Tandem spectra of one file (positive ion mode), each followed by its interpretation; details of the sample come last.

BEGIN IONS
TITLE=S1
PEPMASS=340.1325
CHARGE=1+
88.0751 5 C4H10NO+
107.0486 4 C7H7O+
132.1013 9 C6H14NO2+
160.0421 6 C6H10NO2S+ (C9H12N2O2 lost)
189.0686 100 C7H13N2O2S+ (C8H9NO2 lost)
191.0811 7 C10H11N2O2+ (C5H11NO2S lost)
229.0633 12 C9H13N2O3S+ (C6H9NO lost)
277.0994 7 C14H17N2O2S+ (CH5NO2 lost)
295.1104 10 C14H19N2O3S+ (CH3NO lost)
305.0942 10 C15H17N2O3S+ (H2O + NH3 lost)
322.1337 8
323.1048 76 C15H19N2O4S+ (NH3 lost)
END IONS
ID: Composition C15H22N3O4S+; not identified further. It comes off at 1.9 min.

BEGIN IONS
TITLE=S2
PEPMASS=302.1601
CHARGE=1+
60.0805 2 C3H10N+
71.0489 1
85.0280 10 C4H5O2+
102.0909 1 C5H12NO+
113.0593 9 C6H9O2+ (C8H15NO4 lost)
123.0436 1 C7H7O2+ (C7H17NO4 lost)
141.0543 5 C7H9O3+ (C7H15NO3 lost)
144.1015 2 C7H14NO2+ (C7H10O4 lost)
159.0648 10 C7H11O4+ (C7H13NO2 lost)
197.0804 20 C10H13O4+ (C4H11NO2 lost)
225.0752 11 C11H13O5+ (C3H11NO lost)
228.1946 1
242.1376 1
243.0858 21 C11H15O6+ (C3H9N lost)
284.0930 1
302.1599 100 C14H24NO6+ precursor
END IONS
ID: Level 3: CAR 7:2;O2 | C14H23NO6 | [M+H]+. It comes off at 2.0 min.

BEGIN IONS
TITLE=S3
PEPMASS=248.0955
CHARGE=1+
107.0487 25 C7H7O+ (C3H11NO3S lost)
116.1066 9
125.0592 7 C7H9O2+ (C3H9NO2S lost)
135.0436 20 C8H7O2+ (C2H11NO2S lost)
143.0157 4 C6H7O2S+ (C4H11NO2 lost)
153.0542 20 C8H9O3+ (C2H9NOS lost)
171.0647 63 C8H11O4+ (C2H7NS lost)
230.1172 3
231.0680 100 C10H15O4S+ (NH3 lost)
END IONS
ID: Tentative composition C10H18NO4S+. It comes off at 2.0 min.

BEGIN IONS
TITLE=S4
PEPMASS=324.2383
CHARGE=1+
248.1852 49 C12H26NO4+ (C3H8O2 lost)
249.1886 6
324.2371 100 C15H34NO6+ precursor
END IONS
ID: Composition C15H34NO6+; not identified further. It comes off at 2.3 min.

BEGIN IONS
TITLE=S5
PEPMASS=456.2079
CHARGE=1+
103.0385 6 C4H7O3+
128.0700 6 C6H10NO2+
160.0964 4
176.0911 18 C7H14NO4+
204.0860 100 C8H14NO5+
223.0708 5
224.0742 4
246.1329 5 C11H20NO5+
248.1121 10 C10H18NO6+
248.1481 7 C11H22NO5+
264.1433 10 C11H22NO6+ (C7H12O6 lost)
292.1385 34 C12H22NO7+ (C6H12O5 lost)
292.1753 5 C13H26NO6+ (C5H8O6 lost)
306.1539 7 C13H24NO7+ (C5H10O5 lost)
350.1798 4 C15H28NO8+ (C3H6O4 lost)
396.2213 23
410.2007 69 C17H32NO10+ (CH2O2 lost)
456.2012 30 C18H34NO12+ precursor
END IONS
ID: Tentative composition C18H34NO12+. It comes off at 2.3 min.

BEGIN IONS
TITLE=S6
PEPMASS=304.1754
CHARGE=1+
60.0803 3 C3H10N+
85.0279 14 C4H5O2+
115.0747 3 C6H11O2+ (C8H15NO4 lost)
125.0591 9 C7H9O2+ (C7H17NO4 lost)
143.0697 23 C7H11O3+ (C7H15NO3 lost)
144.1013 4 C7H14NO2+ (C7H12O4 lost)
154.0969 4
156.1378 4 C9H18NO+ (C5H8O5 lost)
161.0802 19 C7H13O4+ (C7H13NO2 lost)
199.0959 5 C10H15O4+ (C4H11NO2 lost)
213.0750 2
227.0907 15 C11H15O5+ (C3H11NO lost)
230.1743 14 C12H24NO3+ (C2H2O3 lost)
245.1013 25 C11H17O6+ (C3H9N lost)
286.1090 2
286.2001 4
287.1040 1
304.1741 100 C14H26NO6+ precursor
END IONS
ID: Fragments are those of a acylcarnitine. Mass fits CAR 7:1;O2, C14H25NO6, as [M+H]+. It comes off at 2.4 min.

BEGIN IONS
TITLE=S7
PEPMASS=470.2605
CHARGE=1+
103.0385 2 C4H7O3+
112.0751 3 C6H10NO+
132.1017 1
218.1381 17 C10H20NO4+
219.1416 2
220.1536 2 C10H22NO4+
232.1172 1
234.1330 3 C10H20NO5+
262.1643 11 C12H24NO5+
306.1903 32 C14H28NO6+ (C6H12O5 lost)
307.1937 4
320.1695 37 C14H26NO7+ (C6H14O4 lost)
321.1729 5
364.1957 6 C16H30NO8+ (C4H10O3 lost)
384.2220 2 C16H34NO9+ (C4H6O2 lost)
408.2219 3 C18H34NO9+ (C2H6O2 lost)
452.2480 2 C20H38NO10+ (H2O lost)
470.2584 100 C20H40NO11+ precursor
END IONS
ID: Level 4: C20H40NO11+. It comes off at 2.6 min.

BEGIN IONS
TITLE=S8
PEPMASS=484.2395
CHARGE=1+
103.0386 6 C4H7O3+
112.0754 4
146.0809 3
232.1177 31 C10H18NO5+
234.1334 8 C10H20NO5+
276.1439 12 C12H22NO6+
320.1700 100 C14H26NO7+ (C6H12O5 lost)
364.1960 4
398.2007 3
484.2381 98 C20H38NO12+ precursor
END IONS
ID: The ion is best explained as C20H38NO12+. It comes off at 2.6 min.

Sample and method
Source given for the study: environmental samples
Mass spectrometer: LTQ Orbitrap Elite
Study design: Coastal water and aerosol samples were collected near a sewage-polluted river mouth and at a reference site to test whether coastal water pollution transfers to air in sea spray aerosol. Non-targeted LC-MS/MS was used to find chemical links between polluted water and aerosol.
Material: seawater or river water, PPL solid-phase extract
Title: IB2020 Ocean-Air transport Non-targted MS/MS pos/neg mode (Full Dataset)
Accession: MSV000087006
